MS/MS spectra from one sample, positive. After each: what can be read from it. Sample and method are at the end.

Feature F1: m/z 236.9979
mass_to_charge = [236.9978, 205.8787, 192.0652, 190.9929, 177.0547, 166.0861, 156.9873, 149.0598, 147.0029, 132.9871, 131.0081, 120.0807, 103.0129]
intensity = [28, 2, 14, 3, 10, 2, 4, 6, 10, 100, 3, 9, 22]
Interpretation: Not annotated. It comes off at 6.0 min.

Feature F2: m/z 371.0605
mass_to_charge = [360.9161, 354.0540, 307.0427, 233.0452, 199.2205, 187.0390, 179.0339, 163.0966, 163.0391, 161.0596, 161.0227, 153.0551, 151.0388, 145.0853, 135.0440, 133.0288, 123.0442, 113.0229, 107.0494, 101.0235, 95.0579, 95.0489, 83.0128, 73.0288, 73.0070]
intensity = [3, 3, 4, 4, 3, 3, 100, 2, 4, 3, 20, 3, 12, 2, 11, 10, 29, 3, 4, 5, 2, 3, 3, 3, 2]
assignment = ["", "", "", "C12H9O5+", "", "", "C9H7O4+", "", "C9H7O3+", "", "C9H5O3+", "", "C8H7O3+", "", "C8H7O2+", "C8H5O2+", "C7H7O2+", "", "", "C4H5O3+", "", "", "", "", ""]
Interpretation: Ion formula C15H15O11+; adduct and structure open. Estimated probability 0.99. It comes off at 6.2 min.

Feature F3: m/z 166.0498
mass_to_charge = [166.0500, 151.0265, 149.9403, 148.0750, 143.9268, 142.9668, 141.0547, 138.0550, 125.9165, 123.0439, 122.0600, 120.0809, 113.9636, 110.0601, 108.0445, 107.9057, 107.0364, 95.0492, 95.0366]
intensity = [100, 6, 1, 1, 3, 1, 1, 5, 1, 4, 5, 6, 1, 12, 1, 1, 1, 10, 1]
assignment = ["C8H8NO3+ precursor", "C7H5NO3+•", "", "", "", "", "", "C7H8NO2+ loss of CO", "", "C7H7O2+ loss of HNCO", "C7H8NO+ loss of CO2", "", "", "C6H8NO+ loss of C2O2", "C6H6NO+ loss of C2H2O2", "", "C6H5NO+•", "C6H7O+ loss of C2HNO2", "C5H5NO+•"]
Interpretation: C8H8NO3+; most likely C8H7NO3 as [M+H]+. No structure assigned. Estimated probability 0.86. It comes off at 6.5 min.
Ranked candidates for C8H7NO3 [M+H]+: Coixol, COc1ccc2nc(O)oc2c1: 0.45; 5-methoxy-3H-1,3-benzoxazol-2-one, COc1ccc2oc(=O)[nH]c2c1: 0.11; other: 0.44

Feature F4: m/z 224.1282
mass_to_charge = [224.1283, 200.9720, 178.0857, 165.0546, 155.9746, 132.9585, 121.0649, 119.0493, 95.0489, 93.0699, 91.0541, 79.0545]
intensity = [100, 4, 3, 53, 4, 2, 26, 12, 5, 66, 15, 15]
assignment = ["C12H18NO3+ precursor", "", "C10H12NO2+ loss of C2H6O", "C9H9O3+ loss of C3H9N", "", "", "C8H9O+", "C8H7O+", "C6H7O+", "C7H9+", "C7H7+", "C6H7+"]
Interpretation: Ion formula C12H18NO3+; adduct and structure open. Estimated probability 1.00. It comes off at 6.6 min.
Ranked candidates for C12H18NO3 [M]+: tyrosine betaine, C[N+](C)(C)C(Cc1ccc(O)cc1)C(=O)O: 0.10; C[N+](C)(C)CC(OC(=O)O)c1ccccc1 (in silico): 0.05; other: 0.85

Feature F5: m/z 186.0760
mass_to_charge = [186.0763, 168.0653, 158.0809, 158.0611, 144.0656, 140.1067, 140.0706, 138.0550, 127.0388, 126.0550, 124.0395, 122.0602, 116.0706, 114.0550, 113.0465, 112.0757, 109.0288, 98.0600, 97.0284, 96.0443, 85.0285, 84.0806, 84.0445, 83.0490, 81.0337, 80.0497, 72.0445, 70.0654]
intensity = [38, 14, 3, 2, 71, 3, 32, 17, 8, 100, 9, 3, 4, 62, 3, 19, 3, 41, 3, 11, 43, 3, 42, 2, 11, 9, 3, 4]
assignment = ["C8H12NO4+ precursor", "C8H10NO3+ loss of H2O", "", "", "C6H10NO3+ loss of C2H2O", "", "C7H10NO2+ loss of CH2O2", "", "", "C6H8NO2+ loss of C2H4O2", "", "", "", "C5H8NO2+ loss of C3H4O2", "", "", "", "C5H8NO+ loss of C3H4O3", "C5H5O2+ loss of C3H7NO2", "", "", "", "C4H6NO+", "", "", "C5H6N+", "", "C4H8N+"]
Interpretation: Level 3: related to the [M+H]+ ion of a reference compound, CC(=O)OCC(NC(C)C(=O)O)C(=O)O, with -H2O2 (-34.0055 Da). Likely C8H11NO4, observed as [M+H]+. The link is tentative. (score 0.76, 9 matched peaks). It comes off at 6.6 min.

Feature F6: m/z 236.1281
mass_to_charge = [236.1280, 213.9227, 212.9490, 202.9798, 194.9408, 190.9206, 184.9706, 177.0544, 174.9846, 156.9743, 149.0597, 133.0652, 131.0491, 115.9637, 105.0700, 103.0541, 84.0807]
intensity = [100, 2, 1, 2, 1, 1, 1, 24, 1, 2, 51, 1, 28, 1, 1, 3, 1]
assignment = ["C13H18NO3+ precursor", "", "", "", "", "", "", "C10H9O3+ loss of C3H9N", "", "", "C9H9O2+ loss of C4H9NO", "", "C9H7O+", "", "", "C8H7+", ""]
Interpretation: Ion formula C13H18NO3+; adduct and structure open. Estimated probability 1.00. It comes off at 7.2 min.

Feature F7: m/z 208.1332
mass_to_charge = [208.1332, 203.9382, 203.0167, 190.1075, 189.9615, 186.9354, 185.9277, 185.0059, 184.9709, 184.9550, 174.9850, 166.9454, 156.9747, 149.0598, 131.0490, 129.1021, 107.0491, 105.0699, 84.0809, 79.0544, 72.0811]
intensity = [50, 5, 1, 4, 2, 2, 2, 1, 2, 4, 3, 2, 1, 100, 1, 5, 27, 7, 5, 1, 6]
assignment = ["C12H18NO2+ precursor", "", "", "", "", "", "", "", "", "", "", "", "", "C9H9O2+ loss of C3H9N", "", "", "C7H7O+", "C8H9+", "C5H10N+", "", "C4H10N+"]
Interpretation: Ion formula C12H18NO2+; adduct and structure open. Estimated probability 0.99. It comes off at 7.3 min.
Ranked candidates: C[N+](C)(C)Cc1ccc(CC(=O)O)cc1 as [M]+ (in silico): 0.10; Phenylalanine betaine, C[N+](C)(C)C(Cc1ccccc1)C(=O)[O-] as [M]+: 0.05; other: 0.85

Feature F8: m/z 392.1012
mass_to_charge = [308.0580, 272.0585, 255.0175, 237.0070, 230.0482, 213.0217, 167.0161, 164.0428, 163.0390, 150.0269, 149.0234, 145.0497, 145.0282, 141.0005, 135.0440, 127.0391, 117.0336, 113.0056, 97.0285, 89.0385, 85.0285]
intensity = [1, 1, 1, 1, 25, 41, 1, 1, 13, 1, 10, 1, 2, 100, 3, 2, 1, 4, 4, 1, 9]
assignment = ["", "", "", "", "C9H12NO4S+", "C9H9O4S+", "", "", "C9H7O3+", "", "C8H5O3+", "", "", "C6H5O2S+", "", "", "", "C5H5OS+", "", "", "C4H5O2+"]
Interpretation: The ion is best explained as C15H22NO9S+. It comes off at 7.3 min.

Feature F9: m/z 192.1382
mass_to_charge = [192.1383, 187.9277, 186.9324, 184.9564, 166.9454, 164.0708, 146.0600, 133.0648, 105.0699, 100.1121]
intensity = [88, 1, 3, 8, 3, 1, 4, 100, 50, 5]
assignment = ["C12H18NO+ precursor", "", "", "", "", "", "", "C9H9O+ loss of C3H9N", "C8H9+ loss of C4H9NO", "C6H14N+ loss of C6H4O"]
Interpretation: Ion formula C12H18NO+; adduct and structure open. Estimated probability 1.00. It comes off at 7.3 min.
Ranked candidates for C12H18NO [M]+: (4-acetylphenyl)methyl-trimethylazanium, CC(=O)c1ccc(C[N+](C)(C)C)cc1: 0.45; other: 0.55

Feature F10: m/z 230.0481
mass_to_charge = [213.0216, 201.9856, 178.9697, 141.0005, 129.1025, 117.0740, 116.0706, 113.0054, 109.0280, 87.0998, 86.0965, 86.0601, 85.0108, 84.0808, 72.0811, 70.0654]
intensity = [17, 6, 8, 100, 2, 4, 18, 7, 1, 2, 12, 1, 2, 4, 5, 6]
assignment = ["C9H9O4S+ loss of NH3", "", "", "C6H5O2S+ loss of C3H7NO2", "", "", "C5H10NO2+", "C5H5OS+", "", "", "", "", "", "C5H10N+", "", "C4H8N+"]
Interpretation: Tentative composition C9H12NO4S+. Estimated probability 0.85. It comes off at 7.3 min.

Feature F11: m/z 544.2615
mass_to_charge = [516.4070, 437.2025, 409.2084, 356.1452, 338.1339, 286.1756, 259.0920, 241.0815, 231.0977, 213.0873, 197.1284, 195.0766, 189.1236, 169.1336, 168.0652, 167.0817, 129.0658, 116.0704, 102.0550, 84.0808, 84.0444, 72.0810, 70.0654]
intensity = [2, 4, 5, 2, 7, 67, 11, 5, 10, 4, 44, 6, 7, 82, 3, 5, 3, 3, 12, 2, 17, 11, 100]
assignment = ["", "", "", "", "C15H20N3O6+", "C13H24N3O4+", "C10H15N2O6+", "C10H13N2O5+", "C9H15N2O5+", "C9H13N2O4+", "C10H17N2O2+", "C9H11N2O3+", "C8H17N2O3+", "C9H17N2O+", "", "C8H11N2O2+", "", "", "C4H8NO2+", "", "C4H6NO+", "C4H10N+", "C4H8N+"]
Interpretation: C23H38N5O10+; most likely C23H37N5O10 as [M+H]+. No structure assigned. Estimated probability 1.00. It comes off at 7.4 min.
Ranked candidates for C23H37N5O10 [M+H]+: CC(NC(=O)C(NC(=O)C1CCCN1C(=O)C(CCC(=O)O)NC(=O)C(N)CCC(=O)O)C(C)C)C(=O)O (in silico): 0.12; other: 0.88

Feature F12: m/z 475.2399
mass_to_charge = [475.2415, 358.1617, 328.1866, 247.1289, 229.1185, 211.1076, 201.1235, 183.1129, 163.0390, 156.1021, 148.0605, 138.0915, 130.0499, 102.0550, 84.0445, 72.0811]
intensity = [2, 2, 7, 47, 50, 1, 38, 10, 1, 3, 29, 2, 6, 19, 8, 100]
assignment = ["C20H35N4O9+ precursor", "", "C15H26N3O5+", "C10H19N2O5+", "C10H17N2O4+", "", "C9H17N2O3+", "C9H15N2O2+", "", "", "C5H10NO4+", "", "C5H8NO3+", "C4H8NO2+", "C4H6NO+", "C4H10N+"]
Interpretation: C20H35N4O9+; most likely C20H34N4O9 as [M+H]+. No structure assigned. Estimated probability 1.00. It comes off at 7.4 min.
Ranked candidates for C20H34N4O9 [M+H]+: CC(C)C(NC(=O)C(N)CCC(=O)O)C(=O)NC(C(=O)NC(CCC(=O)O)C(=O)O)C(C)C (in silico): 0.20; other: 0.80

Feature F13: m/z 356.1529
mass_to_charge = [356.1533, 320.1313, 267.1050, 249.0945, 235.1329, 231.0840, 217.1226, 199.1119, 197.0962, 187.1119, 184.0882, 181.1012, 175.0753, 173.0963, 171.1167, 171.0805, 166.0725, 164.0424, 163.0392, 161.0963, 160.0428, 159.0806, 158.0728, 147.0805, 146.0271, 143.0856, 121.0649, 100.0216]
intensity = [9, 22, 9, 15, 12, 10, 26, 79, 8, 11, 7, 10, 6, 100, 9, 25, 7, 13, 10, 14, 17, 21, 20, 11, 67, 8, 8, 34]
assignment = ["C17H26NO5S+ precursor", "C17H22NO3S+ loss of 2 H2O", "C14H19O3S+ loss of C3H7NO2", "C14H17O2S+", "C14H19O3+", "C14H15OS+", "C14H17O2+", "C14H15O+", "C14H13O+", "C13H15O+", "", "C14H13+", "C11H11O2+", "C12H13O+", "C13H15+", "C12H11O+", "", "", "C9H7O3+", "C11H13O+", "C6H10NO2S+", "C11H11O+", "C11H10O+•", "C10H11O+", "C5H8NO2S+", "C11H11+", "C8H9O+", "C4H6NS+"]
Interpretation: C17H26NO5S+; most likely C17H25NO5S as [M+H]+. No structure assigned. Estimated probability 0.92. It comes off at 7.4 min.

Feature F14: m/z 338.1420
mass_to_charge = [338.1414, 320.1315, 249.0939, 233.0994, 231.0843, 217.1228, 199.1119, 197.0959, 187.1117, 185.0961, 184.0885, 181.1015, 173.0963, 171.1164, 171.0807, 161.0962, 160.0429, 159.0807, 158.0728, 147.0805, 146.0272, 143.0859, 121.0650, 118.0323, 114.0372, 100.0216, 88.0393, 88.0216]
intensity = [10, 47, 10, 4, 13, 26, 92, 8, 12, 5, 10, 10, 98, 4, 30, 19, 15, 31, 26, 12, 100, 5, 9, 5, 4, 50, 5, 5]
assignment = ["C17H24NO4S+ precursor", "C17H22NO3S+ loss of H2O", "C14H17O2S+ loss of C3H7NO2", "C14H17OS+", "C14H15OS+", "C14H17O2+", "C14H15O+", "C14H13O+", "C13H15O+", "C13H13O+", "", "C14H13+", "C12H13O+", "C13H15+", "C12H11O+", "C11H13O+", "C6H10NO2S+", "C11H11O+", "C11H10O+•", "C10H11O+", "C5H8NO2S+", "C11H11+", "C8H9O+", "C4H8NOS+", "C5H8NS+", "C4H6NS+", "C3H6NO2+", "C3H6NS+"]
Interpretation: Ion formula C17H24NO4S+; adduct and structure open. Estimated probability 0.99. It comes off at 7.4 min.

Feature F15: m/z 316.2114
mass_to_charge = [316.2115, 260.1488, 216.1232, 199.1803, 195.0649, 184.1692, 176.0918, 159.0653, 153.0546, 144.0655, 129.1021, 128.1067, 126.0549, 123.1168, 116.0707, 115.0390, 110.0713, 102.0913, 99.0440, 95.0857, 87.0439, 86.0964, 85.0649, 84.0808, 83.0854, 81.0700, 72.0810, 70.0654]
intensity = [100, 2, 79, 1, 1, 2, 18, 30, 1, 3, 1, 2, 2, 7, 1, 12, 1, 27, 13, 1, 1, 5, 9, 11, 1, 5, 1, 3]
assignment = ["C16H30NO5+ precursor", "", "C10H18NO4+", "", "", "", "C7H14NO4+", "C7H11O4+", "", "", "", "", "", "C9H15+", "", "C5H7O3+", "", "C5H12NO+", "C5H7O2+", "", "", "C5H12N+", "C5H9O+", "C5H10N+", "", "C6H9+", "", ""]
Interpretation: Ion formula C16H30NO5+; adduct and structure open. Estimated probability 1.00. It comes off at 7.5 min.

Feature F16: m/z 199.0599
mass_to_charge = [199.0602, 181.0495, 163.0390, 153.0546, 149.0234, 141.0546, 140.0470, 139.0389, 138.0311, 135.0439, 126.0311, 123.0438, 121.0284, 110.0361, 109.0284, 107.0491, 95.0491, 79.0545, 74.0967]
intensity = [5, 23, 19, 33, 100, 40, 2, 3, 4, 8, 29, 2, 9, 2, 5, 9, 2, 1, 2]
assignment = ["C9H11O5+ precursor", "C9H9O4+ loss of H2O", "C9H7O3+ loss of 2 H2O", "C8H9O3+ loss of CH2O2", "C8H5O3+ loss of CH6O2", "C7H9O3+ loss of C2H2O2", "", "", "", "C8H7O2+ loss of CH2O2 + H2O", "C6H6O3+•", "", "C7H5O2+ loss of C2H6O3", "", "C6H5O2+ loss of C3H6O3", "C7H7O+ loss of C2H4O4", "", "", ""]
Interpretation: C9H11O5+; most likely C9H10O5 as [M+H]+. No structure assigned. Likely class: Organooxygen compounds. Estimated probability 0.99. It comes off at 7.5 min.

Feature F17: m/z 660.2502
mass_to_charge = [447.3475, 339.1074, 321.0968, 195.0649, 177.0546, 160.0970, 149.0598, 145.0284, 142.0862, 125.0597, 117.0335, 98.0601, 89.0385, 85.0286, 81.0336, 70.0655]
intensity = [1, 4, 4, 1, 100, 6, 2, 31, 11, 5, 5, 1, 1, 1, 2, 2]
assignment = ["", "", "C16H17O7+", "", "C10H9O3+", "C7H14NO3+", "", "C9H5O2+", "C7H12NO2+", "C7H9O2+", "C8H5O+", "", "", "", "", ""]
Interpretation: Tentative composition C29H42NO16+. Estimated probability 0.84. It comes off at 7.6 min.

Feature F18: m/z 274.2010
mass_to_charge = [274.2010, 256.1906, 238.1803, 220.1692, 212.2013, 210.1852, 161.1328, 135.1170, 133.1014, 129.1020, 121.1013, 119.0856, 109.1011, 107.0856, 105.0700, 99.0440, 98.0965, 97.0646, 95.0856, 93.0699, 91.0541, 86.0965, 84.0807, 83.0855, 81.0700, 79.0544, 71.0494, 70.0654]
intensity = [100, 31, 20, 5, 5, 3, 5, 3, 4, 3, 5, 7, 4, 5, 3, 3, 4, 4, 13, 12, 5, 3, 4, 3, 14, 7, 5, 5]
assignment = ["C14H28NO4+ precursor", "C14H26NO3+ loss of H2O", "C14H24NO2+ loss of 2 H2O", "C14H22NO+ loss of 3 H2O", "C13H26NO+ loss of CH2O3", "C13H24NO+ loss of CH2O2 + H2O", "C12H17+", "C10H15+", "C10H13+", "", "C9H13+", "C9H11+", "C8H13+", "C8H11+", "C8H9+", "C5H7O2+", "C6H12N+", "C6H9O+", "C7H11+", "C7H9+", "C7H7+", "C5H12N+", "C5H10N+", "C6H11+", "C6H9+", "C6H7+", "C4H7O+", "C4H8N+"]
Interpretation: C14H28NO4+; most likely C14H27NO4 as [M+H]+. No structure assigned. Estimated probability 0.84. It comes off at 7.6 min.

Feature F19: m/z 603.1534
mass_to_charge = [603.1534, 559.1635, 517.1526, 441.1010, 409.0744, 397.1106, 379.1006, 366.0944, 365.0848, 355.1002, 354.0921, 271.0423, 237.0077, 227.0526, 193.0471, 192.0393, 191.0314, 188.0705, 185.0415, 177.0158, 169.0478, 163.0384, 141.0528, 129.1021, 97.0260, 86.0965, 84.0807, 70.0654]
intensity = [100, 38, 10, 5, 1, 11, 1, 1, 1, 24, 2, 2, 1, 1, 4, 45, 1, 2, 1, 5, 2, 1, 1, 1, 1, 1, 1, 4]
assignment = ["C23H32NaO17+ precursor", "C22H32NaO15+ loss of CO2", "C20H30NaO14+ loss of C3H2O3", "C17H22NaO12+", "", "C16H22NaO10+", "", "", "", "C14H20NaO9+", "", "C9H12NaO8+", "", "", "C8H10NaO4+", "C8H9NaO4+•", "", "", "", "C7H6NaO4+", "C6H10NaO4+", "", "", "", "", "", "", ""]
Interpretation: C23H32NaO17+; most likely C23H32O17 as [M+Na]+. No structure assigned. Likely class: Organooxygen compounds. Estimated probability 0.99. It comes off at 7.6 min.

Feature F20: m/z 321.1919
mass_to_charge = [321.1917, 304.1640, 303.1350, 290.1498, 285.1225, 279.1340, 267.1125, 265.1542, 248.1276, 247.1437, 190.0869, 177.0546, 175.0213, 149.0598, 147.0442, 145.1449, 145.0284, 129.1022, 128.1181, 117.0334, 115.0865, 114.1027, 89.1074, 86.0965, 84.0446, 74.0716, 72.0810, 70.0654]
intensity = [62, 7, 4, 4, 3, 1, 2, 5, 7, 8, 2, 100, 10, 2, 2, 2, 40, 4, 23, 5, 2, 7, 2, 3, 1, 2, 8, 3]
assignment = ["C16H25N4O3+ precursor", "", "", "", "", "", "", "C14H21N2O3+ loss of C2H4N2", "C14H18NO3+ loss of C2H7N3", "C14H19N2O2+ loss of C2H6N2O", "", "C10H9O3+", "", "", "", "", "C9H5O2+", "", "C6H14N3+", "C8H5O+", "", "C5H12N3+", "", "", "", "", "C4H10N+", ""]
Interpretation: C16H25N4O3+; most likely C16H24N4O3 as [M+H]+. No structure assigned. Likely class: Cinnamic acids and derivatives. Estimated probability 0.95. It comes off at 7.6 min.
Ranked candidates for C16H24N4O3 [M+H]+: CN=C(N)NCCCCNC(=O)C=Cc1ccc(O)c(OC)c1 (in silico): 0.20; other: 0.80

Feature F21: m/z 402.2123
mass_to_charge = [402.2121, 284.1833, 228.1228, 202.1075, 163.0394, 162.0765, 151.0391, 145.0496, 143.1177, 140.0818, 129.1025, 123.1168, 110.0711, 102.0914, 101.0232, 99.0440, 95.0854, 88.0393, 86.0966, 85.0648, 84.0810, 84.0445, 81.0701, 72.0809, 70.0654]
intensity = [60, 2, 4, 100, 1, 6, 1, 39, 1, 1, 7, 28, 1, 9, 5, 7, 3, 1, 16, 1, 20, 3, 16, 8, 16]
assignment = ["C19H32NO8+ precursor", "", "", "C9H16NO4+", "", "C6H12NO4+", "", "C6H9O4+", "", "", "", "C9H15+", "", "C5H12NO+", "C4H5O3+", "C5H7O2+", "", "", "C5H12N+", "", "C5H10N+", "", "C6H9+", "C4H10N+", "C4H8N+"]
Interpretation: C19H32NO8+; most likely C19H31NO8 as [M+H]+. No structure assigned. Likely class: Carboxylic acids and derivatives. Estimated probability 0.94. It comes off at 7.7 min.
Ranked candidates for C19H31NO8 [M+H]+: CC1(C)CC(OC(=O)CCC(=O)O)CC(C)(C)N1CCOC(=O)CCC(=O)O (in silico): 0.22; other: 0.78

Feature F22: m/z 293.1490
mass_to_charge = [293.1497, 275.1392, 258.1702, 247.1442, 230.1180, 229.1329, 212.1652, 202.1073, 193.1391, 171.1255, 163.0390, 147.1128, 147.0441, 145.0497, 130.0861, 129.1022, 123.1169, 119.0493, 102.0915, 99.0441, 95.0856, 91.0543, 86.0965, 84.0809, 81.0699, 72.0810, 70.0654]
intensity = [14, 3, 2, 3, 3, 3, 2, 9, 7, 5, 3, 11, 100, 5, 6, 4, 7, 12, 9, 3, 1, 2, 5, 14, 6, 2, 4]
assignment = ["C15H21N2O4+ precursor", "", "", "", "", "", "", "C9H16NO4+ loss of C6H5N", "", "", "", "C6H15N2O2+", "C9H7O2+", "C6H9O4+", "C6H12NO2+", "", "C9H15+", "C8H7O+", "C5H12NO+", "", "", "", "C5H12N+", "C5H10N+", "C6H9+", "", ""]
Interpretation: C15H21N2O4+; most likely C15H20N2O4 as [M+H]+. No structure assigned. Likely class: Cinnamic acids and derivatives. Estimated probability 0.95. It comes off at 7.7 min.
Ranked candidates for C15H20N2O4 [M+H]+: NC(CCCCNC(=O)C=Cc1ccc(O)cc1)C(=O)O (in silico): 0.25; other: 0.75

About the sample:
Sample origin: Solanum lycopersicum
MS platform: Q Exactive
Preparation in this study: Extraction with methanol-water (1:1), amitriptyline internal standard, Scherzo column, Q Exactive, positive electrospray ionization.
Sample: extract: methanol-water (1:1); material: Stem; method: Scherzo column, positive ESI, Q Exactive
Study: Tomato Endophyte Positive Mode
